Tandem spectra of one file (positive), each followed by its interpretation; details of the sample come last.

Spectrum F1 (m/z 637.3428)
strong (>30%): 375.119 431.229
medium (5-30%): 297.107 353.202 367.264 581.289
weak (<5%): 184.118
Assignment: Best formula C36H41FN8O2 as [M+H]+; not identified further. Retention time: 2608 s.
Peak assignments: m/z 297.107 C22H14F+ | m/z 367.264 C25H35O2+ | m/z 375.119 C27H16FO+ | m/z 431.229 C23H27N8O+ | m/z 581.289 C33H36FN7O2+•

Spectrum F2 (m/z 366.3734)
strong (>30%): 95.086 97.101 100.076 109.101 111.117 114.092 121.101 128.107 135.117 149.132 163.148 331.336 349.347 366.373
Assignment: C24H48NO+; most likely C24H47NO as [M+H]+. No structure assigned. Likely class: Fatty Acyls. (p = 0.98). Retention time: 2578 s.
Peak assignments: m/z 95.086 C7H11+ | m/z 97.101 C7H13+ | m/z 100.076 C5H10NO+ | m/z 109.101 C8H13+ | m/z 111.117 C8H15+ | m/z 114.092 C6H12NO+ | m/z 121.101 C9H13+ | m/z 128.107 C7H14NO+ | m/z 135.117 C10H15+ | m/z 149.132 C11H17+ | m/z 163.148 C12H19+ | m/z 331.336 C24H43+ (loss of H2O + NH3) | m/z 349.347 C24H45O+ (loss of NH3) | m/z 366.373 C24H48NO+ precursor

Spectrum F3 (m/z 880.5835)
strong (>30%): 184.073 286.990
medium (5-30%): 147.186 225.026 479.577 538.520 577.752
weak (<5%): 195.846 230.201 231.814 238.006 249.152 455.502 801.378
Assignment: Lipid: PC 44:11 (C52H82NO8P, [M+H]+). Only the total of carbons and double bonds is known. Retention time: 2707 s.
Peak assignments: m/z 184.073 C5H15NO4P+ | m/z 538.520 C34H68NO3+

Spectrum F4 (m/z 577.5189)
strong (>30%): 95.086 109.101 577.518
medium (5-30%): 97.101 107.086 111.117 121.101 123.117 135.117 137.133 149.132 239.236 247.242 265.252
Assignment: The ion is C37H69O4+. Likely class: Glycerolipids. (p = 1.00). Retention time: 2705 s.
Peak assignments: m/z 95.086 C7H11+ | m/z 97.101 C7H13+ | m/z 107.086 C8H11+ | m/z 109.101 C8H13+ | m/z 111.117 C8H15+ | m/z 121.101 C9H13+ | m/z 123.117 C9H15+ | m/z 135.117 C10H15+ | m/z 137.133 C10H17+ | m/z 149.132 C11H17+ | m/z 239.236 C16H31O+ | m/z 247.242 C18H31+ | m/z 265.252 C18H33O+ | m/z 577.518 C37H69O4+ precursor

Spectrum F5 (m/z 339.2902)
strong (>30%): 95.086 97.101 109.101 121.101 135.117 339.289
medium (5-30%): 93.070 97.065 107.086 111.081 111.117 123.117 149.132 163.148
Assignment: The ion is C21H39O3+. (p = 1.00). Retention time: 2609 s.
Peak assignments: m/z 93.070 C7H9+ | m/z 95.086 C7H11+ | m/z 97.065 C6H9O+ | m/z 97.101 C7H13+ | m/z 107.086 C8H11+ | m/z 109.101 C8H13+ | m/z 111.081 C7H11O+ | m/z 111.117 C8H15+ | m/z 121.101 C9H13+ | m/z 123.117 C9H15+ | m/z 135.117 C10H15+ | m/z 149.132 C11H17+ | m/z 163.148 C12H19+ | m/z 339.289 C21H39O3+ precursor

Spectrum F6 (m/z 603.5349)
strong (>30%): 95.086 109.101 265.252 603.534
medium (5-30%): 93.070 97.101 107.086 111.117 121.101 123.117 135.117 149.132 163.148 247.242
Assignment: C39H71O4+; most likely C39H72O5 as [M+H-H2O]+. No structure assigned. Likely class: Glycerolipids. (p = 0.96). Retention time: 2703 s.
Peak assignments: m/z 93.070 C7H9+ | m/z 95.086 C7H11+ | m/z 97.101 C7H13+ | m/z 107.086 C8H11+ | m/z 109.101 C8H13+ | m/z 111.117 C8H15+ | m/z 121.101 C9H13+ | m/z 123.117 C9H15+ | m/z 135.117 C10H15+ | m/z 149.132 C11H17+ | m/z 163.148 C12H19+ | m/z 247.242 C18H31+ | m/z 265.252 C18H33O+ | m/z 603.534 C39H71O4+ precursor

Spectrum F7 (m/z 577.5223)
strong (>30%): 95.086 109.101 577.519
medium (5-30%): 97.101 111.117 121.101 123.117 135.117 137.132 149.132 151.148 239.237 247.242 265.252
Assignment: The ion is C37H69O4+. Likely class: Glycerolipids. (p = 1.00). Retention time: 2645 s.
Peak assignments: m/z 95.086 C7H11+ | m/z 97.101 C7H13+ | m/z 109.101 C8H13+ | m/z 111.117 C8H15+ | m/z 121.101 C9H13+ | m/z 123.117 C9H15+ | m/z 135.117 C10H15+ | m/z 137.132 C10H17+ | m/z 149.132 C11H17+ | m/z 151.148 C11H19+ | m/z 239.237 C16H31O+ | m/z 247.242 C18H31+ | m/z 265.252 C18H33O+ | m/z 577.519 C37H69O4+ precursor

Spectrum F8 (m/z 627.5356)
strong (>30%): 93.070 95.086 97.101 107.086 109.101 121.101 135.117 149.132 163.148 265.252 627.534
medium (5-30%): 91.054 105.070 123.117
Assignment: C41H71O4+; most likely C41H72O5 as [M+H-H2O]+. No structure assigned. Likely class: Glycerolipids. (p = 0.99). Retention time: 2608 s.
Peak assignments: m/z 91.054 C7H7+ | m/z 93.070 C7H9+ | m/z 95.086 C7H11+ | m/z 97.101 C7H13+ | m/z 105.070 C8H9+ | m/z 107.086 C8H11+ | m/z 109.101 C8H13+ | m/z 121.101 C9H13+ | m/z 123.117 C9H15+ | m/z 135.117 C10H15+ | m/z 149.132 C11H17+ | m/z 163.148 C12H19+ | m/z 265.252 C18H33O+ | m/z 627.534 C41H71O4+ precursor

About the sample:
Source: Homo sapiens
Acquired on: LTQ Orbitrap Velos
Method: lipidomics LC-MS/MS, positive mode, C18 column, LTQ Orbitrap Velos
Strain: Calu-3
Material: cultured lung cells, lipid extract
Time: 7 h
Treatment: mock infection
Extract: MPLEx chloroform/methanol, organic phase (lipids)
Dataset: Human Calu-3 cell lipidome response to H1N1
Keywords: omics, lipidomics, H7N9
